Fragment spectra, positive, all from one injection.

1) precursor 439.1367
strong (>30%): 439.1368 [precursor]
medium (5-30%): 55.0547 [C4H7+] 83.0492 [C5H7O+] 193.0821 207.0987 [C10H16NaO3+] 238.9945 254.0181 [C12H7NaO5+•] 255.0263 [C12H8NaO5+] 339.0842 [C17H16NaO6+] 398.9942
weak (<5%): 51.0321
ID: Likely formula C22H24O8 ([M+Na]+, ion C22H24NaO8+). Class: Coumarins and derivatives. Retention time: 8.8 min.
Candidates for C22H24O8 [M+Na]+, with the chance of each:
- CC=C(C)C(=O)OC(COc1c2occc2c(OC)c2ccc(=O)oc12)C(C)(C)O: 27%
- 7H-Furo[3,2-g][1]benzopyran, 2-butenoic acid deriv., CC=C(C)C(=O)OC(COc1c2ccoc2c(OC)c2oc(=O)ccc12)C(C)(C)O: 25%
- not listed: 48%

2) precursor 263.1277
strong (>30%): 59.0496 [C3H7O+] 187.0752 [C12H11O2+] 245.1171 [C15H17O3+] 263.1272 [precursor]
medium (5-30%): 87.0440 [C4H7O2+] 91.0541 [C7H7+] 93.0695 [C7H9+] 117.0698 [C9H9+] 128.0622 [C10H8+•] 131.0854 [C10H11+] 134.9962 135.0439 [C8H7O2+] 141.0702 [C11H9+] 143.0853 [C11H11+] 145.0646 [C10H9O+] 149.0594 [C9H9O2+] 155.0856 [C12H11+] 159.0804 [C11H11O+] 175.0754 [C11H11O2+] 177.0910 [C11H13O2+] 183.1167 [C14H15+] 215.1065 [C14H15O2+] 227.1063 [C15H15O2+]
weak (<5%): 81.0699 [C6H9+] 115.0541 [C9H7+] 116.9859 123.0442 [C7H7O2+] 239.9424
ID: Ion formula C15H19O4+; adduct and structure open. Retention time: 1.9 min.

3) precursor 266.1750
strong (>30%): 70.0654 [C4H8N+] 266.1752 [precursor]
medium (5-30%): 72.0810 [C4H10N+] 95.0855 [C7H11+] 96.0445 [C5H6NO+] 98.0601 [C5H8NO+] 123.0802 [C8H11O+] 141.0912 [C8H13O2+] 205.9650 248.1645 [C15H22NO2+]
weak (<5%): 55.9913 61.0110 108.9868 151.1118 152.0706 [C8H10NO2+] 159.1015 169.1070 177.9704 178.0860 [C10H12NO2+] 180.1020 [C10H14NO2+] 195.1014 197.1172 [C11H17O3+] 203.9170 204.9658
ID: Ion formula C15H24NO3+; adduct and structure open. Class: Organooxygen compounds. Retention time: 0.6 min.

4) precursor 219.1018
strong (>30%): 174.0675 [C11H10O2+•] 189.0909 [C12H13O2+] 201.0910 [C13H13O2+] 219.1017 [precursor]
medium (5-30%): 129.0698 [C10H9+] 131.0855 [C10H11+] 141.0699 [C11H9+] 157.0648 [C11H9O+] 158.0726 159.0804 [C11H11O+] 169.0648 [C12H9O+] 170.0726 175.0754 [C11H11O2+] 186.0676 [C12H10O2+•] 191.1067 [C12H15O2+]
weak (<5%): 91.0544 115.0542 128.0619 131.0493 137.0597 144.0569 145.0647 160.0517 161.0960 163.0756 187.0758 188.0834 191.0698
ID: Ion formula C13H15O3+; adduct and structure open. Retention time: 7.5 min.

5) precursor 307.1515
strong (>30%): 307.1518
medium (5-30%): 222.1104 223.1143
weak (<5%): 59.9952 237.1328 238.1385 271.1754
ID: Not annotated. Retention time: 6.9 min.

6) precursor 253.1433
strong (>30%): 85.1012 [C6H13+] 95.0855 [C7H11+] 113.0960 [C7H13O+] 125.0233 [C6H5O3+] 141.0545 [C7H9O3+]
medium (5-30%): 69.0336 [C4H5O+] 109.1009 [C8H13+] 151.1115 [C10H15O+] 153.0546 [C8H9O3+] 165.0907 [C10H13O2+] 179.0703 [C10H11O3+] 179.1063 [C11H15O2+] 197.1167 [C11H17O3+] 235.1325 [C14H19O3+] 253.1433 [precursor]
weak (<5%): 57.0703 67.0545 [C5H7+] 83.0130 [C4H3O2+] 83.0492 83.0856 107.0852 109.0648 119.0853 123.0439 123.1166 137.0959 [C9H13O+] 167.0704 193.0864
ID: Likely formula C14H20O4 ([M+H]+, ion C14H21O4+). Retention time: 2.0 min.

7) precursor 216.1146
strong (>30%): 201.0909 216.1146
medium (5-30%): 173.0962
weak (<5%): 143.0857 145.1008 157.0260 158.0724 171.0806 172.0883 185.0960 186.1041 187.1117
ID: No annotation. Retention time: 10.9 min.

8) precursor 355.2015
strong (>30%): 144.0807 [C10H10N+] 355.2019 [precursor]
medium (5-30%): 194.1179 [C11H16NO2+] 212.1281 [C11H18NO3+]
weak (<5%): 61.0537 70.1028 121.0495 134.0961 [C9H12N+] 159.0472 216.9503 224.1267 233.8383 234.9634 288.6814
ID: Putatively Yohimbine (C21H26N2O3, [M+H]+): COC(=O)C1C(O)CCC2CN3CCc4c([nH]c5ccccc45)C3CC21. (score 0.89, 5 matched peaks). Retention time: 1.1 min.

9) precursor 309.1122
strong (>30%): 281.1171 [C18H17O3+] 309.1117 [precursor]
medium (5-30%): 135.0441 [C8H7O2+] 223.1123 [C16H15O+] 251.1068 [C17H15O2+]
weak (<5%): 84.0810 95.0667 103.0481 149.0236 [C8H5O3+] 191.0851 192.9120 197.0961 [C14H13O+] 233.0955 250.1001 252.8639 268.0733 291.1021 [C19H15O3+]
ID: Ion formula C19H17O4+; adduct and structure open. Retention time: 4.4 min.

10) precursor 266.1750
strong (>30%): 70.0654 [C4H8N+] 95.0855 [C7H11+] 96.0443 [C5H6NO+] 266.1749 [precursor]
medium (5-30%): 123.0803 [C8H11O+] 141.0909 [C8H13O2+] 152.0706 [C8H10NO2+] 180.1018 [C10H14NO2+] 197.1169 [C11H17O3+] 248.1645 [C15H22NO2+]
weak (<5%): 68.0498 81.0700 113.0960 133.1012 151.1117 159.1015 168.1020 179.1065 222.1487 230.1540
ID: Ion formula C15H24NO3+; adduct and structure open. Retention time: 1.2 min.
Candidates, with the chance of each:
- CC(C(=O)CCCCC(O)C(C)O)C(=O)N1C=CCC1 as [M+H-H2O]+: 30%
- CC(=O)CCCCCC(=O)C(C)C(=O)N1C=CCC1 as [M+H]+ (in silico): 7%
- CC(C(=O)CCCCC1OC1C)C(=O)N1C=CCC1 as [M+H]+ (in silico): 3%
- not listed: 60%

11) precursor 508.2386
strong (>30%): 85.0285 [C4H5O2+] 127.0390 [C6H7O3+] 145.0494 [C6H9O4+] 149.0960 [C10H13O+] 167.1068 [C10H15O2+]
medium (5-30%): 69.0336 [C4H5O+] 97.0282 [C5H5O2+] 109.0289 [C6H5O2+] 144.0646 163.0596 [C6H11O5+]
weak (<5%): 52.0381 95.0014 97.0340 99.0442 [C5H7O2+]
ID: Likely formula C22H34O12 ([M+NH4]+, ion C22H38NO12+). Retention time: 1.2 min.
Candidates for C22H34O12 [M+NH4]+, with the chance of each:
- jasminoside R, CC1=C(C(=O)OC2OC(COC3OC(CO)C(O)C(O)C3O)C(O)C(O)C2O)C(C)(C)CC=C1: 20%
- CCC=CCC=CC=CC(=O)OC1OC(CO)C(O)C(O)C1OC1OC(CO)C(O)C(O)C1O: 6%
- not listed: 74%

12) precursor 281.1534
strong (>30%): 107.0491 [C7H7O+] 133.0647 [C9H9O+] 147.0804 [C10H11O+] 187.1116 [C13H15O+]
medium (5-30%): 121.0646 [C8H9O+] 161.0960 [C11H13O+] 281.1561 [precursor]
weak (<5%): 145.0647 173.0957 [C12H13O+]
ID: Ion formula C19H21O2+; adduct and structure open. Retention time: 1.6 min.

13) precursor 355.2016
strong (>30%): 144.0807 [C10H10N+] 355.2017 [precursor]
medium (5-30%): 212.1281 [C11H18NO3+] 224.1281 [C12H18NO3+]
weak (<5%): 117.0699 [C9H9+] 134.0962 [C9H12N+] 158.0964 [C11H12N+] 162.0912 [C10H12NO+] 180.1018 [C10H14NO2+] 194.1174 [C11H16NO2+] 294.1483 [C19H20NO2+] 326.1742 [C20H24NO3+] 338.1749 [C21H24NO3+]
ID: C21H26N2O3, seen as [M+H]+. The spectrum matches Yohimbine, c1ccc2c3c([nH]c2c1)C1CC2C(CCC(O)C2C(=O)OC)CN1CC3 (MSI level 2). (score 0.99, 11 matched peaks). Retention time: 1.6 min.

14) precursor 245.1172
strong (>30%): 59.0496 [C3H7O+] 145.0647 [C10H9O+] 187.0755 [C12H11O2+] 215.1067 [C14H15O2+] 245.1175 [precursor]
medium (5-30%): 84.9599 87.0443 [C4H7O2+] 88.9525 91.0542 [C7H7+] 105.0702 [C8H9+] 117.0699 [C9H9+] 129.0695 [C10H9+] 131.0492 [C9H7O+] 131.0854 [C10H11+] 135.0438 [C8H7O2+] 143.0859 [C11H11+] 149.0595 [C9H9O2+] 155.0859 [C12H11+] 157.0648 [C11H9O+] 158.0728 159.0805 [C11H11O+] 166.9954 171.0808 [C12H11O+] 180.9838 184.9762 201.1269 [C14H17O+] 227.1071 [C15H15O2+] 234.0879
ID: Ion formula C15H17O3+; adduct and structure open. Retention time: 1.7 min.

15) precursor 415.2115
strong (>30%): 181.0859 [C10H13O3+] 195.1015 [C11H15O3+] 216.1145 [C14H16O2+•] 247.1327 [C15H19O3+]
medium (5-30%): 119.0855 [C9H11+] 166.0625 [C9H10O3+•] 173.0960 [C12H13O+] 180.0777 [C10H12O3+•] 209.1166 [C12H17O3+] 217.0861 [C13H13O3+] 217.1227 [C14H17O2+] 232.1088 [C14H16O3+•]
weak (<5%): 148.1669 201.0910 415.2098 [precursor]
ID: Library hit: 3,4-dimethyl-2,5-bis(3,4,5-trimethoxyphenyl)oxolane; C24H32O7; [M+H-H2O]+; COc1cc(C2OC(c3cc(OC)c(OC)c(OC)c3)C(C)C2C)cc(OC)c1OC. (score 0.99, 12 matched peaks). Retention time: 10.8 min.

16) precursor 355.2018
strong (>30%): 144.0807 [C10H10N+] 355.2016 [precursor]
medium (5-30%): 212.1281 [C11H18NO3+]
weak (<5%): 115.9374 117.0698 [C9H9+] 134.0963 [C9H12N+] 158.0963 [C11H12N+] 162.0912 [C10H12NO+] 194.1179 [C11H16NO2+] 224.1281 [C12H18NO3+] 233.2677 294.1488 [C19H20NO2+] 326.1767 345.1115
ID: [M+H]+, C21H26N2O3, OC1CCC2CN3CCc4c([nH]c5ccccc45)C3CC2C1C(=O)OC, Yohimbine [level 2]. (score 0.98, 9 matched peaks). Retention time: 1.9 min.

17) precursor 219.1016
strong (>30%): 188.0831 [C12H12O2+•] 204.0781 [C12H12O3+•] 219.1016 [precursor]
medium (5-30%): 145.0647 [C10H9O+] 159.0804 [C11H11O+] 173.0596 [C11H9O2+] 189.0546 [C11H9O3+] 189.0910 [C12H13O2+]
weak (<5%): 128.0617 129.0697 131.0854 144.0571 159.1164 172.0522 174.0678
ID: Ion formula C13H15O3+; adduct and structure open. Retention time: 8.1 min.

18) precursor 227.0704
strong (>30%): 227.0703 [precursor]
medium (5-30%): 90.9766 143.0855 [C11H11+] 171.0804 [C12H11O+] 199.0388 [C12H7O3+] 199.0752 [C13H11O2+]
weak (<5%): 115.0543 [C9H7+] 128.0620 [C10H8+•] 129.0700 [C10H9+] 153.0696 [C12H9+] 155.0854 [C12H11+] 157.0646 159.0439 [C10H7O2+] 171.0439 [C11H7O2+] 181.0645 [C13H9O+] 184.0518 [C12H8O2+•] 185.0598 [C12H9O2+] 212.0464
ID: Ion formula C14H11O3+; adduct and structure open. Retention time: 11.1 min.

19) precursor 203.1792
strong (>30%): 133.1011 [C10H13+] 147.1167 [C11H15+] 188.0103 203.1794 [precursor]
medium (5-30%): 69.0702 [C5H9+] 81.0700 [C6H9+] 91.0544 [C7H7+] 95.0855 [C7H11+] 105.0701 [C8H9+] 107.0852 [C8H11+] 109.1013 [C8H13+] 119.0857 [C9H11+] 121.1012 [C9H13+] 160.0154 160.1246 [C12H16+•] 161.1323 [C12H17+] 175.0389
weak (<5%): 67.0547 83.0855 [C6H11+] 93.0702 119.0490 123.1161 131.0856 135.1168 143.0128 145.0280 145.1012 [C11H13+] 147.0439
ID: Ion formula C15H23+; adduct and structure open. Retention time: 8.6 min.

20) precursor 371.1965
strong (>30%): 353.1861 [C21H25N2O3+] 371.1967 [precursor]
medium (5-30%): 132.0806 [C9H10N+] 160.0756 [C10H10NO+] 212.1277 [C11H18NO3+] 354.1938 [C21H26N2O3+•]
weak (<5%): 89.0598 134.0965 [C9H12N+] 144.0808 [C10H10N+] 162.0914 [C10H12NO+] 166.1341 184.0988 224.1279 [C12H18NO3+] 226.1438 [C12H20NO3+] 228.1233 [C11H18NO4+] 232.9285
ID: Likely formula C21H26N2O4 ([M+H]+, ion C21H27N2O4+). Class: Yohimbine alkaloids. Retention time: 1.8 min.
Candidates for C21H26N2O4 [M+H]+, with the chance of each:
- COC(=O)C1C(O)CCC2CN3CCC4(O)C(=Nc5ccccc54)C3CC21: 21%
- COC(=O)C1C(O)CCC2CN3CCc4c(n(O)c5ccccc45)C3CC21: 9%
- Yohimbine beta-N-oxide, COC(=O)C1C(O)CCC2C[N+]3([O-])CCc4c([nH]c5ccccc45)C3CC21: 4%
- not listed: 66%

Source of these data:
Instrument: Q Exactive
Study design: A library of natural product samples arranged in multi-well plates was profiled by LC-MS/MS in positive mode on a Q Exactive for GNPS spectral library building. No treatment comparison is designed.
Preparation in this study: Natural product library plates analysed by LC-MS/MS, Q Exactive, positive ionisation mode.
Sample: material: natural product library plate; method: Q Exactive, positive mode
Project: NIH NPAC ACONN Natural Products - Q-Exactive - Positive
